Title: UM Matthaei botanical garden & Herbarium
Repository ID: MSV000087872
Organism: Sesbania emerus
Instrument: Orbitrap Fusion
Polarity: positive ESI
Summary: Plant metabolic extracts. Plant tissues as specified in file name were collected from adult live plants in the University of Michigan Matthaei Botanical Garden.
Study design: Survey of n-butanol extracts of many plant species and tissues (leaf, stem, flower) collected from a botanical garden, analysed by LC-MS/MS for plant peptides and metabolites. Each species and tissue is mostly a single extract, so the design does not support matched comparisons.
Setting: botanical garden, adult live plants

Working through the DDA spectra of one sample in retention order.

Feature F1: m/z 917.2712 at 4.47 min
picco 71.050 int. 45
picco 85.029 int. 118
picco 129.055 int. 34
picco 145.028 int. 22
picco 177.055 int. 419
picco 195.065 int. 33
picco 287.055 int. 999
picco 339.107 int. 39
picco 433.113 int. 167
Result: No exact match. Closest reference: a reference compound, CC1OC(OCC2OC(Oc3c(-c4ccc(O)cc4)oc4cc(OC5OC(C)C(O)C(O)C5O)cc(O)c4c3=O)C(O)C(O)C2OC(=O)C=Cc2ccc(O)cc2)C(O)C(O)C1O ([M+H]+ 887.2604), shifted by +30.0106 (+CH2O). Formula C43H48O22, [M+H]+. The formula is firmer than the structure.
Peak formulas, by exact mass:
71.050: C4H7O+
85.029: C4H5O2+
129.055: C6H9O3+
177.055: C10H9O3+
195.065: C10H11O4+
287.055: C15H11O6+
339.107: C16H19O8+
433.113: C21H21O10+

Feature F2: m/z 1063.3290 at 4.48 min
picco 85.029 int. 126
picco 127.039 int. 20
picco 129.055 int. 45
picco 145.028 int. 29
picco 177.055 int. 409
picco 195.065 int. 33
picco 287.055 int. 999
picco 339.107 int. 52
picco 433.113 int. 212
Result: Composition C49H59O26+; not identified further. (p = 1.00).
Peak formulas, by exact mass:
85.029: C4H5O2+
129.055: C6H9O3+
177.055: C10H9O3+
287.055: C15H11O6+
339.107: C16H19O8+
433.113: C21H21O10+

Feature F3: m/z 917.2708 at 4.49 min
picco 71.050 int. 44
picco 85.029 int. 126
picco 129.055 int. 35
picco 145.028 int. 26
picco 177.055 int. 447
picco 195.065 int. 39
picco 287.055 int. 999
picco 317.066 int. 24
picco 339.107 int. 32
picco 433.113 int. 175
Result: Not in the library, but it fragments like a known compound (CC1OC(OCC2OC(Oc3c(-c4ccc(O)cc4)oc4cc(OC5OC(C)C(O)C(O)C5O)cc(O)c4c3=O)C(O)C(O)C2OC(=O)C=Cc2ccc(O)cc2)C(O)C(O)C1O) offset by +30.0106 = +CH2O. Likely C43H48O22, observed as [M+H]+. The link is tentative.
Peak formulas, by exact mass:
71.050: C4H7O+
85.029: C4H5O2+
129.055: C6H9O3+
177.055: C10H9O3+
195.065: C10H11O4+
287.055: C15H11O6+
317.066: C16H13O7+
339.107: C16H19O8+
433.113: C21H21O10+

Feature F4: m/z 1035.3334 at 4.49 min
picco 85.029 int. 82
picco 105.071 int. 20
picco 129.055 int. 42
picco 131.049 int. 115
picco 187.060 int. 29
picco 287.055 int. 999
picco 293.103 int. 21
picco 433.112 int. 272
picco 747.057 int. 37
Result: No confident match or formula.

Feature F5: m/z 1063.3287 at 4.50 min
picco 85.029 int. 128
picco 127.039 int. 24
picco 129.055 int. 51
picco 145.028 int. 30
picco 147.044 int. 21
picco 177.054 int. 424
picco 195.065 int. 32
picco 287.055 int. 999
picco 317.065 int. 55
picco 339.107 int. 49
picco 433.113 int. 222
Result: Composition C49H59O26+; not identified further. Class: Flavonoids. (p = 1.00).
Peak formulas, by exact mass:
85.029: C4H5O2+
129.055: C6H9O3+
177.054: C10H9O3+
287.055: C15H11O6+
317.065: C16H13O7+
339.107: C16H19O8+
433.113: C21H21O10+

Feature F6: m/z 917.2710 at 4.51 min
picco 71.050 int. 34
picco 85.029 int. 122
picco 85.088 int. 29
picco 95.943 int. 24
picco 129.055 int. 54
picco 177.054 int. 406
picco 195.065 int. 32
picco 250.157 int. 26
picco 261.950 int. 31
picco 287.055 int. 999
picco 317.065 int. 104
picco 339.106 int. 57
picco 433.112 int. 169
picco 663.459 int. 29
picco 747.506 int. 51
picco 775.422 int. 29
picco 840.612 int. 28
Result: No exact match. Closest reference: a known compound, CC1OC(OCC2OC(Oc3c(-c4ccc(O)cc4)oc4cc(OC5OC(C)C(O)C(O)C5O)cc(O)c4c3=O)C(O)C(O)C2OC(=O)C=Cc2ccc(O)cc2)C(O)C(O)C1O ([M+H]+ 887.2604), shifted by +30.0106 (+CH2O). Formula C43H48O22, [M+H]+. The link is tentative.
Peak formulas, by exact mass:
71.050: C4H7O+
85.029: C4H5O2+
129.055: C6H9O3+
177.054: C10H9O3+
195.065: C10H11O4+
287.055: C15H11O6+
317.065: C16H13O7+
339.106: C16H19O8+
433.112: C21H21O10+

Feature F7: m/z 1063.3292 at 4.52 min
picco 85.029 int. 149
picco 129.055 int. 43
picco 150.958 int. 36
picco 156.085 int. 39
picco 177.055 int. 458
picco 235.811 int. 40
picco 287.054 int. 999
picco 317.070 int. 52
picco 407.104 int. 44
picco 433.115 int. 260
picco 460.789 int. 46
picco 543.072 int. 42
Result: Composition C49H59O26+; not identified further. (p = 1.00).
Peak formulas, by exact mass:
85.029: C4H5O2+
129.055: C6H9O3+
177.055: C10H9O3+
287.054: C15H11O6+
407.104: C12H23O15+

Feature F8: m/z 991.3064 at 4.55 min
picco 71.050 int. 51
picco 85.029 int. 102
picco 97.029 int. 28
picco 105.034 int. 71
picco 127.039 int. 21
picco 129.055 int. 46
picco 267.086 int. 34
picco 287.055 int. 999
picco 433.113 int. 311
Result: Composition C46H55O24+; not identified further. (p = 1.00).
Peak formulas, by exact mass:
71.050: C4H7O+
85.029: C4H5O2+
105.034: C7H5O+
129.055: C6H9O3+
287.055: C15H11O6+
433.113: C21H21O10+

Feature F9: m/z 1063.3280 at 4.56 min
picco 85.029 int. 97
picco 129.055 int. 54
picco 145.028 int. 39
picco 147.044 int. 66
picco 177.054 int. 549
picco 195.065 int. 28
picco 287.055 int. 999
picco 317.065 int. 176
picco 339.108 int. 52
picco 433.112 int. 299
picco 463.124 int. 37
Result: Composition C49H59O26+; not identified further. Class: Flavonoids. (p = 1.00).
Peak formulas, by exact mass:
85.029: C4H5O2+
129.055: C6H9O3+
147.044: C9H7O2+
177.054: C10H9O3+
287.055: C15H11O6+
317.065: C16H13O7+
339.108: C16H19O8+
433.112: C21H21O10+

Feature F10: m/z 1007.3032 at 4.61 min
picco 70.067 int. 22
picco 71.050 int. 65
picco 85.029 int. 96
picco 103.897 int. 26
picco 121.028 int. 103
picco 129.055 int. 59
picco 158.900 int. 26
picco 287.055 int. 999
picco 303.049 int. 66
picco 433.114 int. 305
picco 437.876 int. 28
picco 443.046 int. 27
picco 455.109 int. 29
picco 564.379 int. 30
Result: Composition C46H55O25+; not identified further. Class: Flavonoids. (p = 0.99).
Peak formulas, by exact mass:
71.050: C4H7O+
85.029: C4H5O2+
121.028: C7H5O2+
129.055: C6H9O3+
287.055: C15H11O6+
303.049: C15H11O7+
433.114: C21H21O10+

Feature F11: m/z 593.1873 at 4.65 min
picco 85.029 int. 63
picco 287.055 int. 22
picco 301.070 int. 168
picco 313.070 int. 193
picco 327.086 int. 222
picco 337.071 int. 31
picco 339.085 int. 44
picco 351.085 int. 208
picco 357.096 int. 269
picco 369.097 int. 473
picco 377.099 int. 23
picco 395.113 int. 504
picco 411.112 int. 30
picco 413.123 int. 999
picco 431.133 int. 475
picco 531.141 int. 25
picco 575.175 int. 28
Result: Composition C28H33O14+; not identified further. Class: Flavonoids. (p = 1.00).
Peak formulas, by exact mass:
85.029: C4H5O2+
301.070: C16H13O6+
313.070: C17H13O6+
327.086: C18H15O6+
339.085: C19H15O6+
351.085: C20H15O6+
357.096: C19H17O7+
369.097: C20H17O7+
395.113: C22H19O7+
413.123: C22H21O8+
431.133: C22H23O9+

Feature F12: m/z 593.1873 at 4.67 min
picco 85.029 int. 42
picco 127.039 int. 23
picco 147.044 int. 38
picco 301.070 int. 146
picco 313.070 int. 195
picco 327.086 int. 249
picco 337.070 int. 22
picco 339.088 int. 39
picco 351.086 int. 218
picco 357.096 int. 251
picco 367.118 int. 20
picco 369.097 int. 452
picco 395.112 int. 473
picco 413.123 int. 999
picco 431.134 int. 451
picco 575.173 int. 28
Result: Composition C28H33O14+; not identified further. (p = 1.00).
Peak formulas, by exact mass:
85.029: C4H5O2+
301.070: C16H13O6+
313.070: C17H13O6+
327.086: C18H15O6+
351.086: C20H15O6+
357.096: C19H17O7+
369.097: C20H17O7+
395.112: C22H19O7+
413.123: C22H21O8+
431.134: C22H23O9+

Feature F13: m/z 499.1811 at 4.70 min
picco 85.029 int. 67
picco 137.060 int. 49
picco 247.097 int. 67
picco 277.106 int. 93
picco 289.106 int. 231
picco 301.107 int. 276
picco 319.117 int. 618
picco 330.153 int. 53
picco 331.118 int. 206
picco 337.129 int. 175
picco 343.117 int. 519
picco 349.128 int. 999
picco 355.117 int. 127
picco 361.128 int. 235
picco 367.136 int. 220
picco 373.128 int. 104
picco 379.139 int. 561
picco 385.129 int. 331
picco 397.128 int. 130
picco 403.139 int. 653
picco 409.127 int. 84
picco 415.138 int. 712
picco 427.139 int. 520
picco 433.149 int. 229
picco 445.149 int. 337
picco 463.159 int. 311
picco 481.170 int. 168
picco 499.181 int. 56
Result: Composition C23H31O12+; not identified further. (p = 0.98).
Peak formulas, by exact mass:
85.029: C4H5O2+
137.060: C8H9O2+
247.097: C14H15O4+
277.106: C15H17O5+
289.106: C16H17O5+
301.107: C17H17O5+
319.117: C17H19O6+
331.118: C18H19O6+
337.129: C17H21O7+
349.128: C18H21O7+
355.117: C20H19O6+
361.128: C19H21O7+
373.128: C20H21O7+
379.139: C19H23O8+
385.129: C21H21O7+
397.128: C22H21O7+
403.139: C21H23O8+ (loss of C2H8O4)
409.127: C23H21O7+ (loss of H10O5)
415.138: C22H23O8+ (loss of CH8O4)
427.139: C23H23O8+ (loss of H8O4)
433.149: C22H25O9+ (loss of CH6O3)
445.149: C23H25O9+ (loss of 3 H2O)
463.159: C23H27O10+ (loss of 2 H2O)
481.170: C23H29O11+ (loss of H2O)
499.181: C23H31O12+ (precursor)

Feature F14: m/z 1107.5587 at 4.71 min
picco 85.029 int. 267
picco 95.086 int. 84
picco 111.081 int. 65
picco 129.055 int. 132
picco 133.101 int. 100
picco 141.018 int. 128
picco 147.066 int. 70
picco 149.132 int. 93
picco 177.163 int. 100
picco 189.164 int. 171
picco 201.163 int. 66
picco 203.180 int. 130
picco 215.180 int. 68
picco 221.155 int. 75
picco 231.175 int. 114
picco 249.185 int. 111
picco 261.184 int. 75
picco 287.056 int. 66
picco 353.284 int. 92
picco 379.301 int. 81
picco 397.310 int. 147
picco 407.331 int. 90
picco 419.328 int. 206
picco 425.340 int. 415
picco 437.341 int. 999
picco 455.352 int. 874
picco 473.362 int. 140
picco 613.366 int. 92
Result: C53H87O24+; most likely C53H86O24 as [M+H]+. No structure assigned. (p = 0.97).
Peak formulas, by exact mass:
85.029: C4H5O2+
95.086: C7H11+
111.081: C7H11O+
129.055: C6H9O3+
133.101: C10H13+
141.018: C6H5O4+
147.066: C6H11O4+
149.132: C11H17+
177.163: C13H21+
189.164: C14H21+
201.163: C15H21+
203.180: C15H23+
215.180: C16H23+
231.175: C16H23O+
249.185: C16H25O2+
261.184: C17H25O2+
287.056: C15H11O6+
353.284: C25H37O+
379.301: C27H39O+
397.310: C27H41O2+
407.331: C29H43O+
425.340: C29H45O2+
437.341: C30H45O2+
455.352: C30H47O3+
473.362: C30H49O4+

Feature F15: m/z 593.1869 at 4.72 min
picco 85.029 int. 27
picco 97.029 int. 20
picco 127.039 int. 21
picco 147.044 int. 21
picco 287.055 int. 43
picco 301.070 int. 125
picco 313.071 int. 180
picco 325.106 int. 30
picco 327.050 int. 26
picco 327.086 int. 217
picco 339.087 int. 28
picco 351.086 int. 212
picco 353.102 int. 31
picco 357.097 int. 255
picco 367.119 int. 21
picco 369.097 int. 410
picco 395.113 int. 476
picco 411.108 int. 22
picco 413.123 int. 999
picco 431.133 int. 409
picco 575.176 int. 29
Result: Composition C28H33O14+; not identified further. Class: Flavonoids. (p = 1.00).
Peak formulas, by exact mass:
287.055: C15H11O6+
301.070: C16H13O6+
313.071: C17H13O6+
327.086: C18H15O6+
351.086: C20H15O6+
357.097: C19H17O7+
369.097: C20H17O7+
395.113: C22H19O7+
413.123: C22H21O8+
431.133: C22H23O9+

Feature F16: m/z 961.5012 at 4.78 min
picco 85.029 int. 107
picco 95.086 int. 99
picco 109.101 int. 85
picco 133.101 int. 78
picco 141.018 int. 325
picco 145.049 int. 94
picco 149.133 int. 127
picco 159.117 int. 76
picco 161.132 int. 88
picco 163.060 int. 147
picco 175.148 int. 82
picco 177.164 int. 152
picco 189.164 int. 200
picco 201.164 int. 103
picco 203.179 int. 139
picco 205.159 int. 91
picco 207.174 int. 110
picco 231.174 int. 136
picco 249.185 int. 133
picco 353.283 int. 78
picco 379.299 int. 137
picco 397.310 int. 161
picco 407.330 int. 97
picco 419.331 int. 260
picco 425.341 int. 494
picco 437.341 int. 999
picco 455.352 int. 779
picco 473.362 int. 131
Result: C47H77O20+; most likely C47H76O20 as [M+H]+. No structure assigned. (p = 0.94).
Peak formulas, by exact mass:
85.029: C4H5O2+
95.086: C7H11+
109.101: C8H13+
133.101: C10H13+
141.018: C6H5O4+
145.049: C6H9O4+
149.133: C11H17+
159.117: C12H15+
161.132: C12H17+
163.060: C6H11O5+
175.148: C13H19+
177.164: C13H21+
189.164: C14H21+
201.164: C15H21+
203.179: C15H23+
205.159: C14H21O+
207.174: C14H23O+
231.174: C16H23O+
249.185: C16H25O2+
353.283: C25H37O+
379.299: C27H39O+
397.310: C27H41O2+
407.330: C29H43O+
419.331: C30H43O+
425.341: C29H45O2+
437.341: C30H45O2+
455.352: C30H47O3+
473.362: C30H49O4+

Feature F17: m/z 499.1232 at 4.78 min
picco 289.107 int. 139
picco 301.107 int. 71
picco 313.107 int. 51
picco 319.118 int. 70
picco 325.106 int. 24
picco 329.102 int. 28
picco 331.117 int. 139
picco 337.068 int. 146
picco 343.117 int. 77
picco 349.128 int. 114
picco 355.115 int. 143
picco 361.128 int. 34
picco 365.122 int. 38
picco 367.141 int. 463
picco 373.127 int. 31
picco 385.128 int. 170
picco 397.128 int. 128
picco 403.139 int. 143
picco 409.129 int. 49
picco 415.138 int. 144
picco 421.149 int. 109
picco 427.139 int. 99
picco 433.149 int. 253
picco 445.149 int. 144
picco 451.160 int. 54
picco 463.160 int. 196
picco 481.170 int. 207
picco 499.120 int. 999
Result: No confident match or formula.

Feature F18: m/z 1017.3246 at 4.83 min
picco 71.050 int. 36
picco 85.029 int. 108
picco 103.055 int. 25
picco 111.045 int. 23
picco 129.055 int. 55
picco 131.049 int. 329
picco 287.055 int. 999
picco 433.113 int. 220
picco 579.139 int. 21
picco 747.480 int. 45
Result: C48H57O24+; most likely C48H56O24 as [M+H]+. No structure assigned. (p = 0.99).
Peak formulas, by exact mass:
85.029: C4H5O2+
129.055: C6H9O3+
131.049: C9H7O+
287.055: C15H11O6+
433.113: C21H21O10+

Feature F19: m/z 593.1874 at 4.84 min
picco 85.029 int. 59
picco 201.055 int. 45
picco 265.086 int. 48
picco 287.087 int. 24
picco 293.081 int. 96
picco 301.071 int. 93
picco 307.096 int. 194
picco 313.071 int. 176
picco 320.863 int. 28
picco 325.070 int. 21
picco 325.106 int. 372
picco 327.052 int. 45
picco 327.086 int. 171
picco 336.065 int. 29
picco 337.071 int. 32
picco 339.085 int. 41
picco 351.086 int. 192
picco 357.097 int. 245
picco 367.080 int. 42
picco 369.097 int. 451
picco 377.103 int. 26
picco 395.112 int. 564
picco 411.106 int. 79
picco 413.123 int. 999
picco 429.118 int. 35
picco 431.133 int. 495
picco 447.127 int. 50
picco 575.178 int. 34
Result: Composition C28H33O14+; not identified further. Class: Flavonoids. (p = 1.00).
Peak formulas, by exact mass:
85.029: C4H5O2+
201.055: C12H9O3+
265.086: C17H13O3+
293.081: C18H13O4+
301.071: C16H13O6+
307.096: C19H15O4+
313.071: C17H13O6+
325.106: C19H17O5+
327.086: C18H15O6+
351.086: C20H15O6+
357.097: C19H17O7+
367.080: C20H15O7+
369.097: C20H17O7+
395.112: C22H19O7+
411.106: C22H19O8+
413.123: C22H21O8+
431.133: C22H23O9+
447.127: C22H23O10+

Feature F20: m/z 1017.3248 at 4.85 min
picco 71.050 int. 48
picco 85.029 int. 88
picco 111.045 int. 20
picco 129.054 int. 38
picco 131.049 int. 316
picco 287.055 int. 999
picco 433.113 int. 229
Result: Composition C48H57O24+; not identified further. (p = 1.00).
Peak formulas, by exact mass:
71.050: C4H7O+
85.029: C4H5O2+
131.049: C9H7O+
287.055: C15H11O6+
433.113: C21H21O10+

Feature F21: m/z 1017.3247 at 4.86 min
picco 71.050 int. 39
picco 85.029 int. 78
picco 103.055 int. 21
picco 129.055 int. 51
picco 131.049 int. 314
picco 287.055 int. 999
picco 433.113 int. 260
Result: Composition C48H57O24+; not identified further. (p = 1.00).
Peak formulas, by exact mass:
85.029: C4H5O2+
129.055: C6H9O3+
131.049: C9H7O+
287.055: C15H11O6+
433.113: C21H21O10+

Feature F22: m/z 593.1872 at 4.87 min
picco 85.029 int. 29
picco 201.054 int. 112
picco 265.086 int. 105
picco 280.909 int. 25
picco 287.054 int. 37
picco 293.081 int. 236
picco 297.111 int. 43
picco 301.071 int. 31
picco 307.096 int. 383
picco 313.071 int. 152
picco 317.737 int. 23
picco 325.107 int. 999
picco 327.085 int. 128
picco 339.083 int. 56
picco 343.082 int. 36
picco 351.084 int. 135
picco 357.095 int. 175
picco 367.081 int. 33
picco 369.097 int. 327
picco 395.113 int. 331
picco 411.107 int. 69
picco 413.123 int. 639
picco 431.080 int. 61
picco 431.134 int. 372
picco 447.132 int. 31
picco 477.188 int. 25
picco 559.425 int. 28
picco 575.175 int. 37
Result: C28H33O14+; most likely C28H32O14 as [M+H]+. No structure assigned. (p = 0.92).
Peak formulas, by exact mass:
201.054: C12H9O3+
265.086: C17H13O3+
293.081: C18H13O4+
297.111: C18H17O4+
307.096: C19H15O4+
313.071: C17H13O6+
325.107: C19H17O5+
327.085: C18H15O6+
369.097: C20H17O7+
395.113: C22H19O7+
411.107: C22H19O8+
413.123: C22H21O8+
431.134: C22H23O9+
